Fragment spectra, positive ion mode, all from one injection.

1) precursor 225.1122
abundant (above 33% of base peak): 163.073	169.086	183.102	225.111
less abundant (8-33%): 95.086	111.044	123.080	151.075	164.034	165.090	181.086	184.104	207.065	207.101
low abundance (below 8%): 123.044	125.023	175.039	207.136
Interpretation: C12H17O4+; most likely C12H16O4 as [M+H]+. No structure assigned. Estimated probability 0.97. Retention time: 200 s.
Peak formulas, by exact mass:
- 95.086: C7H11+
- 111.044: C6H7O2+
- 123.044: C7H7O2+
- 123.080: C8H11O+
- 125.023: C6H5O3+
- 151.075: C9H11O2+ (loss of C3H6O2)
- 165.090: C10H13O2+ (loss of C2H4O2)
- 169.086: C9H13O3+ (loss of C3H4O)
- 181.086: C10H13O3+ (loss of C2H4O)
- 183.102: C10H15O3+ (loss of C2H2O)
- 207.101: C12H15O3+ (loss of H2O)
- 225.111: C12H17O4+ precursor

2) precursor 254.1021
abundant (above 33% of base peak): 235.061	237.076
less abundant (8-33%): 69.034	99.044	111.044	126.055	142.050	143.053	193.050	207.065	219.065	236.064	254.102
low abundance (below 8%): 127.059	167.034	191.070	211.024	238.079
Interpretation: Ion formula C12H16NO5+; adduct and structure open. Estimated probability 1.00. Retention time: 200 s.
Peak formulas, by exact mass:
- 69.034: C4H5O+
- 99.044: C5H7O2+
- 111.044: C6H7O2+
- 167.034: C8H7O4+ (loss of C4H9NO)
- 191.070: C11H11O3+ (loss of CH5NO2)
- 193.050: C10H9O4+ (loss of C2H7NO)
- 207.065: C11H11O4+ (loss of CH5NO)
- 219.065: C12H11O4+ (loss of H2O + NH3)
- 237.076: C12H13O5+ (loss of NH3)
- 254.102: C12H16NO5+ precursor

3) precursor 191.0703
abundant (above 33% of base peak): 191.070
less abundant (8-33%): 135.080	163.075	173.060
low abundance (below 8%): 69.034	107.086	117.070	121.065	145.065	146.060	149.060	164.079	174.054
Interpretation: Ion formula C11H11O3+; adduct and structure open. Estimated probability 1.00. Retention time: 205 s.
Peak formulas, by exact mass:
- 69.034: C4H5O+
- 107.086: C8H11+ (loss of C3O3)
- 117.070: C9H9+ (loss of C2H2O3)
- 121.065: C8H9O+ (loss of C3H2O2)
- 135.080: C9H11O+ (loss of C2O2)
- 145.065: C10H9O+ (loss of CH2O2)
- 149.060: C9H9O2+ (loss of C2H2O)
- 163.075: C10H11O2+ (loss of CO)
- 173.060: C11H9O2+ (loss of H2O)
- 191.070: C11H11O3+ precursor

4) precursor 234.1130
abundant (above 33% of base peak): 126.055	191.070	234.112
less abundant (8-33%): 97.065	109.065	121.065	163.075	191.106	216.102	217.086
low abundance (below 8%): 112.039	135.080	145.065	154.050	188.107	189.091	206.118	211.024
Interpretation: C13H16NO3+; most likely C13H15NO3 as [M+H]+. No structure assigned. Estimated probability 0.84. Retention time: 204 s.
Peak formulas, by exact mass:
- 97.065: C6H9O+
- 109.065: C7H9O+
- 112.039: C5H6NO2+
- 121.065: C8H9O+
- 126.055: C6H8NO2+
- 135.080: C9H11O+ (loss of C4H5NO2)
- 145.065: C10H9O+ (loss of C3H7NO2)
- 154.050: C7H8NO3+ (loss of C6H8)
- 163.075: C10H11O2+ (loss of C3H5NO)
- 188.107: C12H14NO+ (loss of CH2O2)
- 189.091: C12H13O2+ (loss of CH3NO)
- 191.070: C11H11O3+ (loss of C2H5N)
- 191.106: C12H15O2+ (loss of HNCO)
- 206.118: C12H16NO2+ (loss of CO)
- 216.102: C13H14NO2+ (loss of H2O)
- 217.086: C13H13O3+ (loss of NH3)
- 234.112: C13H16NO3+ precursor

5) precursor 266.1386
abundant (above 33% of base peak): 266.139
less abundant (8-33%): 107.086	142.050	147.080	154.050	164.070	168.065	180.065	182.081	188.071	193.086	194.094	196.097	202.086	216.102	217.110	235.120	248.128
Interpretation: Ion formula C14H20NO4+; adduct and structure open. Estimated probability 1.00. Retention time: 201 s.
Peak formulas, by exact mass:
- 107.086: C8H11+
- 142.050: C6H8NO3+
- 147.080: C10H11O+
- 154.050: C7H8NO3+
- 164.070: C9H10NO2+
- 168.065: C8H10NO3+ (loss of C6H10O)
- 180.065: C9H10NO3+ (loss of C5H10O)
- 182.081: C9H12NO3+ (loss of C5H8O)
- 188.071: C11H10NO2+ (loss of C3H10O2)
- 193.086: C11H13O3+ (loss of C3H7NO)
- 194.094: C11H14O3+•
- 196.097: C10H14NO3+ (loss of C4H6O)
- 202.086: C12H12NO2+ (loss of C2H8O2)
- 216.102: C13H14NO2+ (loss of CH6O2)
- 217.110: C13H15NO2+•
- 235.120: C13H17NO3+•
- 248.128: C14H18NO3+ (loss of H2O)
- 266.139: C14H20NO4+ precursor

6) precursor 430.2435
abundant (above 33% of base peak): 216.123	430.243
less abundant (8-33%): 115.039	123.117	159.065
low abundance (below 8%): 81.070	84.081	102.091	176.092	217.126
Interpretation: Ion formula C21H36NO8+; adduct and structure open. Estimated probability 0.99. Retention time: 199 s.
Peak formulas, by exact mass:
- 81.070: C6H9+
- 84.081: C5H10N+
- 102.091: C5H12NO+
- 115.039: C5H7O3+
- 123.117: C9H15+
- 159.065: C7H11O4+
- 176.092: C7H14NO4+
- 216.123: C10H18NO4+
- 430.243: C21H36NO8+ precursor

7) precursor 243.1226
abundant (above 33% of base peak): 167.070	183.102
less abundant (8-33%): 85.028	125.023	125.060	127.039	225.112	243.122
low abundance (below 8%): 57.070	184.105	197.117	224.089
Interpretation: C12H19O5+; most likely C12H18O5 as [M+H]+. No structure assigned. Estimated probability 0.99. Retention time: 206 s.
Peak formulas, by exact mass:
- 57.070: C4H9+
- 85.028: C4H5O2+
- 125.023: C6H5O3+
- 125.060: C7H9O2+
- 127.039: C6H7O3+
- 167.070: C9H11O3+ (loss of C3H8O2)
- 183.102: C10H15O3+ (loss of C2H4O2)
- 197.117: C11H17O3+ (loss of CH2O2)
- 225.112: C12H17O4+ (loss of H2O)
- 243.122: C12H19O5+ precursor

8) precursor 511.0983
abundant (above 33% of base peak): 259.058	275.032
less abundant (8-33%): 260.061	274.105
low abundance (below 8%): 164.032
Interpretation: Not annotated. Retention time: 202 s.

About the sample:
Sample origin: Alternaria
Acquired on: Q Exactive
Study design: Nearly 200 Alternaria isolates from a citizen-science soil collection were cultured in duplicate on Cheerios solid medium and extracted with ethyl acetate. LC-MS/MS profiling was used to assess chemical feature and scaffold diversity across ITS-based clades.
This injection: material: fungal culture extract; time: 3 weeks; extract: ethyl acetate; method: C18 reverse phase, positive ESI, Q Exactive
Project: Chemical and Genetic Fungal Diversity
Repository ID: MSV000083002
